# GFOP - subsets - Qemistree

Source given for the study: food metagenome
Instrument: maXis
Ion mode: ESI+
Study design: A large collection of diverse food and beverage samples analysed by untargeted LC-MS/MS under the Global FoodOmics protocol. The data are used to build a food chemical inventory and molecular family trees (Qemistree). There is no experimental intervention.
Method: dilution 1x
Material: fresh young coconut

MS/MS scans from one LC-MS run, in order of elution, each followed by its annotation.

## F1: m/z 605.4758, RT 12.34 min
  605.4764 <999> <precursor>
  383.3164 <213> <C23H43O4+>
  439.3798 <128>
  405.2983 <123> <C23H42NaO4+>
  461.3616 <91> <C27H50NaO4+>
  384.3185 <54>
  183.1754 <54>
  440.3795 <44>
  406.3030 <41>
  127.1105 <37>
  411.3473 <37> <C25H47O4+>
  462.3626 <26>
  155.1426 <21> <C10H19O+>
  433.3327 <21>
  109.1011 <15> <C8H13+>
  95.0841 <13>
  385.3207 <12>
  184.1797 <11>
Interpretation: Likely formula C35H66O6 ([M+Na]+, ion C35H66NaO6+). Class: Glycerolipids.

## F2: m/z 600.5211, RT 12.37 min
  383.3177 <999>
  439.3807 <565>
  405.2971 <176>
  183.1761 <171>
  384.3216 <160>
  127.1094 <159>
  461.3613 <110>
  383.2632 <91>
  440.3808 <81>
  85.1012 <71> <C6H13+>
  109.1005 <60> <C8H13+>
  411.3473 <50> <C25H47O4+>
  355.2734 <46>
Interpretation: Lipid: TG 32:0 (C35H66O6, [M+NH4]+).

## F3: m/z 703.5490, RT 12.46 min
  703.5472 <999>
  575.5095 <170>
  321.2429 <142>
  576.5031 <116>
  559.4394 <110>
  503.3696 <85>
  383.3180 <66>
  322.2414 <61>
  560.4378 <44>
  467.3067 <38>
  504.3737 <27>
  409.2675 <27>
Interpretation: Unassigned.

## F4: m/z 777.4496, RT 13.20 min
  283.0188 <999> <C6H13NaO9P+>
  495.4413 <355> <C31H59O4+>
  777.4547 <210> <precursor>
  496.4472 <132>
  497.4551 <87> <C31H61O4+>
  183.1747 <47> <C12H23O+>
  184.0718 <46>
  265.0093 <37>
Interpretation: Likely formula C37H71O13P ([M+Na]+, ion C37H71NaO13P+). Class: Glycerophospholipids.
